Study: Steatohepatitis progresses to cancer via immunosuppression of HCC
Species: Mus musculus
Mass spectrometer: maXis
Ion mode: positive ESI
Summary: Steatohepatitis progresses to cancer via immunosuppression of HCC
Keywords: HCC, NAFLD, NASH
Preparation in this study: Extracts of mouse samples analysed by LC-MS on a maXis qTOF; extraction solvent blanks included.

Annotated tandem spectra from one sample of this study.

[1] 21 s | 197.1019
110.0123 3
110.0704 8
111.0113 3
128.0212 7
134.0696 3
135.0555 7
136.0364 5
137.0712 11
138.0538 28 C5H9NNaO2+
146.0288 5
152.0813 6
153.0640 6
154.0636 6
156.0781 3 C6H10N3O2+
162.0635 3
163.0651 4
164.0546 4
178.0454 5
179.0921 44 C6H12N4NaO+
180.0757 8 C6H11N3NaO2+
181.0611 4
197.1008 100 C6H14N4NaO2+ (precursor)
Assignment: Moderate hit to Arginine, N=C(N)NCCCC(N)C(=O)O; C6H14N4O2 as [M+Na]+. The formula is firmer than the structure.

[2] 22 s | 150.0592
87.0269 1
102.0552 8 C4H8NO2+
104.0531 56 C4H10NS+
105.0548 2
128.0206 3
133.0323 52 C5H9O2S+
134.0358 3
135.0285 2
150.0590 100 C5H12NO2S+ (precursor)
Assignment: [M+H]+ of C5H11NO2S: Methionine, CSCCC(N)C(=O)O. Likely class: Carboxylic acids and derivatives. (p = 0.91).
Possible structures for C5H11NO2S [M+H]+ (probability): Methionine, CSCCC(N)C(=O)O: 91%; not listed: 9%

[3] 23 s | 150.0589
87.0259 1
102.0547 9 C4H8NO2+
104.0529 49 C4H10NS+
105.0564 2
106.0492 1
128.0202 3
133.0322 49 C5H9O2S+
134.0347 1
146.0304 3
150.0590 100 C5H12NO2S+ (precursor)
Assignment: [M+H]+ of C5H11NO2S: Methionine, CSCCC(N)C(=O)O. Likely class: Carboxylic acids and derivatives. (p = 0.91).
Possible structures for C5H11NO2S [M+H]+ (probability): Methionine, CSCCC(N)C(=O)O: 91%; not listed: 9%

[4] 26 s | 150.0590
84.9591 1
87.0263 1
102.0554 9 C4H8NO2+
104.0531 49 C4H10NS+
105.0552 1
110.0073 1
128.0203 5
133.0322 44 C5H9O2S+
134.0369 2
146.0304 4
150.0590 100 C5H12NO2S+ (precursor)
Assignment: [M+H]+ of C5H11NO2S: Methionine, CSCCC(N)C(=O)O. (p = 0.91).
Possible structures for C5H11NO2S [M+H]+ (probability): Methionine, CSCCC(N)C(=O)O: 91%; not listed: 9%

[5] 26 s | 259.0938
84.0443 67 C4H6NO+
84.0803 6 C5H10N+
85.0476 6
102.0554 9 C4H8NO2+
127.0895 9
129.1026 12 C6H13N2O+
130.0506 25 C5H8NO3+
130.0857 11 C6H12NO2+
141.1024 8 C7H13N2O+
147.1096 7
148.0604 31 C5H10NO4+
157.0968 4 C7H13N2O2+
167.0823 6 C8H11N2O2+
169.0956 5 C8H13N2O2+
187.1099 18 C8H15N2O3+
195.0769 14 C9H11N2O3+
203.0367 5
213.0875 11 C9H13N2O4+
236.0463 5
240.1348 5
241.0823 74 C10H13N2O5+
259.0942 100 C10H15N2O6+ (precursor)
Assignment: Composition C10H15N2O6+; not identified further. Likely class: Carboxylic acids and derivatives. (p = 1.00)

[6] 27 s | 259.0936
84.0442 62 C4H6NO+
84.0798 6 C5H10N+
86.0970 4 C5H12N+
102.0563 13 C4H8NO2+
110.0723 3
126.0681 3
129.1045 15
130.0508 54 C5H8NO3+
130.0855 3 C6H12NO2+
131.0534 5
147.1129 8
148.0608 39 C5H10NO4+
157.0948 3
167.0829 7 C8H11N2O2+
169.0971 5 C8H13N2O2+
187.1086 8 C8H15N2O3+
195.0779 5 C9H11N2O3+
208.0462 3
213.0901 13
241.0822 80 C10H13N2O5+
242.0854 8
259.0931 100 C10H15N2O6+ (precursor)
Assignment: Composition C10H15N2O6+; not identified further. Likely class: Carboxylic acids and derivatives. (p = 1.00)

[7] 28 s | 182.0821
91.0546 3 C7H7+
119.0496 17 C8H7O+
123.0446 30 C7H7O2+
136.0763 100 C8H10NO+
137.0789 8
147.0447 12 C9H7O2+
165.0552 80 C9H9O3+
166.0584 8
182.0820 83 C9H12NO3+ (precursor)
Assignment: Level 2: Tyrosine | C9H11NO3 | [M+H]+ | NC(Cc1ccc(O)cc1)C(=O)O

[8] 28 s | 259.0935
84.0443 45 C4H6NO+
84.0802 5 C5H10N+
102.0559 6 C4H8NO2+
128.0387 2
129.1015 5 C6H13N2O+
130.0503 30 C5H8NO3+
130.0868 3 C6H12NO2+
132.1007 4
141.1055 2
147.1171 2
148.0611 35 C5H10NO4+
149.0639 4
167.0821 5 C8H11N2O2+
169.0974 4 C8H13N2O2+
175.1193 2
187.1113 13
195.0789 10 C9H11N2O3+
206.0349 3
213.0896 10 C9H13N2O4+
241.0832 68 C10H13N2O5+
242.0871 7
259.0940 100 C10H15N2O6+ (precursor)
Assignment: Composition C10H15N2O6+; not identified further. Likely class: Carboxylic acids and derivatives. (p = 1.00)

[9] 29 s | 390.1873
86.0965 20 C5H12N+
130.0507 5 C5H8NO3+
132.1026 100 C6H14NO2+
133.1050 5
136.0765 3
148.0612 3
165.0555 5 C9H9O3+
182.0824 13 C9H12NO3+
241.0837 4 C10H13N2O5+
259.0940 26 C10H15N2O6+
260.0922 3
Assignment: Ion C16H28N3O8+, likely [M+H]+ of C16H27N3O8; structure open. (p = 0.99)

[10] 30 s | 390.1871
84.0440 3
86.0963 22 C5H12N+
130.0505 3
132.1021 100 C6H14NO2+
133.1046 4
136.0764 4 C8H10NO+
148.0609 4 C5H10NO4+
165.0543 4 C9H9O3+
182.0824 16 C9H12NO3+
241.0833 7 C10H13N2O5+
258.1094 2
259.0937 29 C10H15N2O6+
260.0941 2
Assignment: Ion C16H28N3O8+, likely [M+H]+ of C16H27N3O8; structure open. (p = 0.99)

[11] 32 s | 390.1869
84.0449 3
86.0967 21 C5H12N+
130.0508 4
132.1024 100 C6H14NO2+
133.1051 6
136.0765 5 C8H10NO+
148.0607 4 C5H10NO4+
165.0548 6 C9H9O3+
182.0813 12 C9H12NO3+
241.0833 6 C10H13N2O5+
259.0928 32 C10H15N2O6+
260.0934 3
Assignment: Ion C16H28N3O8+, likely [M+H]+ of C16H27N3O8; structure open. (p = 0.99)

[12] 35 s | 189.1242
86.0962 3 C5H12N+
99.0710 3
100.0762 6 C5H10NO+
114.0908 4 C6H12NO+
118.0856 42 C5H12NO2+
130.0516 7 C5H8NO3+
135.0239 3
143.1195 27 C7H15N2O+
143.9993 3
144.0334 18
147.1090 3
153.0395 5
158.0333 4
167.0337 14
171.0236 3
171.1145 4 C8H15N2O2+
171.1511 5
172.1150 3
175.1179 3
176.0405 13
179.1045 3
189.1239 100 C8H17N2O3+ (precursor)
Assignment: Ion C8H17N2O3+, likely [M+H]+ of C8H16N2O3; structure open. Likely class: Carboxylic acids and derivatives. (p = 0.90)

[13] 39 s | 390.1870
86.0963 16 C5H12N+
130.0508 2
132.1021 100 C6H14NO2+
133.1056 6
136.0757 2
148.0607 2
182.0816 8 C9H12NO3+
241.0829 5 C10H13N2O5+
259.0930 32 C10H15N2O6+
260.0958 3
Assignment: Ion C16H28N3O8+, likely [M+H]+ of C16H27N3O8; structure open. (p = 0.99)

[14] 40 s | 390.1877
86.0963 15 C5H12N+
132.1025 100 C6H14NO2+
133.1059 6
148.0611 2
182.0820 6 C9H12NO3+
241.0828 4 C10H13N2O5+
259.0932 29 C10H15N2O6+
260.0970 3
Assignment: Ion C16H28N3O8+, likely [M+H]+ of C16H27N3O8; structure open. (p = 0.97).
Possible structures for C16H27N3O8 [M+H]+ (probability): Glu-Glu-Ile, CCC(C)C(NC(=O)C(CCC(=O)O)NC(=O)C(N)CCC(=O)O)C(=O)O: 30%; Glu-Glu-Leu, CC(C)CC(NC(=O)C(CCC(=O)O)NC(=O)C(N)CCC(=O)O)C(=O)O: 10%; Glu-Ile-Glu, CCC(C)C(NC(=O)C(N)CCC(=O)O)C(=O)NC(CCC(=O)O)C(=O)O: 3%; not listed: 57%

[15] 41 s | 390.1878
86.0964 16 C5H12N+
132.1025 100 C6H14NO2+
133.1062 5
148.0616 3
182.0824 4
241.0839 3
259.0930 35 C10H15N2O6+
260.0971 4
Assignment: Ion C16H28N3O8+, likely [M+H]+ of C16H27N3O8; structure open. (p = 0.98).
Possible structures for C16H27N3O8 [M+H]+ (probability): Glu-Glu-Ile, CCC(C)C(NC(=O)C(CCC(=O)O)NC(=O)C(N)CCC(=O)O)C(=O)O: 30%; Glu-Glu-Leu, CC(C)CC(NC(=O)C(CCC(=O)O)NC(=O)C(N)CCC(=O)O)C(=O)O: 10%; Glu-Ile-Glu, CCC(C)C(NC(=O)C(N)CCC(=O)O)C(=O)NC(CCC(=O)O)C(=O)O: 3%; not listed: 57%

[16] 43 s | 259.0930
84.0440 38 C4H6NO+
85.0467 1
86.0979 3 C5H12N+
102.0547 5 C4H8NO2+
129.1022 1
130.0500 27 C5H8NO3+
131.0518 1
147.0764 9 C5H11N2O3+
148.0609 31 C5H10NO4+
149.0649 1
152.0746 1
167.0788 3
169.0975 1
187.1101 2
195.0779 8 C9H11N2O3+
213.0855 14 C9H13N2O4+
223.0714 2
241.0820 57 C10H13N2O5+
242.0845 6
259.0928 100 C10H15N2O6+ (precursor)
Assignment: Composition C10H15N2O6+; not identified further. (p = 1.00)

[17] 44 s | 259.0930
84.0443 45 C4H6NO+
85.0468 2
86.0961 2
102.0542 4 C4H8NO2+
130.0501 44 C5H8NO3+
147.0766 6 C5H11N2O3+
148.0608 35 C5H10NO4+
167.0818 5 C8H11N2O2+
169.0953 1
187.1075 1
195.0775 7 C9H11N2O3+
213.0872 12 C9H13N2O4+
223.0685 2
241.0825 56 C10H13N2O5+
242.0842 5
259.0929 100 C10H15N2O6+ (precursor)
Assignment: Composition C10H15N2O6+; not identified further. Likely class: Carboxylic acids and derivatives. (p = 1.00)

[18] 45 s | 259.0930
84.0443 53 C4H6NO+
85.0494 1
86.0948 4
102.0538 6 C4H8NO2+
114.0590 2
116.0720 2
130.0501 29 C5H8NO3+
131.0534 2
132.1025 2
147.0766 8 C5H11N2O3+
148.0609 36 C5H10NO4+
167.0816 7 C8H11N2O2+
195.0776 6 C9H11N2O3+
213.0874 14 C9H13N2O4+
214.0903 1
223.0722 2
241.0400 2
241.0819 66 C10H13N2O5+
242.0851 7
243.1311 2
259.0919 100 C10H15N2O6+ (precursor)
Assignment: Composition C10H15N2O6+; not identified further. Likely class: Carboxylic acids and derivatives. (p = 1.00)

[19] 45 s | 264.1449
86.0965 22 C5H12N+
132.1022 100 C6H14NO2+
133.1050 6
182.1171 3
200.1289 8 C10H18NO3+
201.1305 2
218.1374 3
228.1222 7 C11H18NO4+
246.1327 21 C11H20NO5+
247.1412 3
264.1441 10 C11H22NO6+ (precursor)
Assignment: Ion C11H22NO6+, likely [M+H]+ of C11H21NO6; structure open. (p = 0.98).
Possible structures for C11H21NO6 [M+H]+ (probability): CC(C)CC(NCC(=O)C(O)C(O)CO)C(=O)O: 8%; CC(C)CC(NC1OC(CO)C(O)C1O)C(=O)O (in silico): 3%; CC(C)CC(NC(=O)CC(O)C(O)CO)C(=O)O (in silico): 3%; not listed: 86%

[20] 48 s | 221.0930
82.0303 7 C4H4NO+
84.0451 5 C4H6NO+
115.0611 5
125.0697 5 C6H9N2O+
130.0646 46 C9H8N+
132.0454 36 C8H6NO+
132.0833 5
133.0448 5
147.1113 6
157.0769 59 C10H9N2+
158.0599 71 C10H8NO+
159.0669 7
169.1016 5
175.0861 100 C10H11N2O+
177.0770 7
187.1111 5
190.1011 5
202.1293 15
203.0816 75 C11H11N2O2+
204.0886 17
215.1276 6
221.0927 57 C11H13N2O3+ (precursor)
Assignment: Ion C11H13N2O3+, likely [M+H]+ of C11H12N2O3; structure open. (p = 0.92).
Possible structures for C11H12N2O3 [M+H]+ (probability): Oxindolylalanine, NC(CC1C(=O)Nc2ccccc21)C(=O)O: 38%; 2-amino-3-(3-hydroxyindol-3-yl)propanoic acid, NC(CC1(O)C=Nc2ccccc21)C(=O)O: 6%; O=CC1CC2(O)c3ccccc3NC2(O)N1: 4%; not listed: 52%
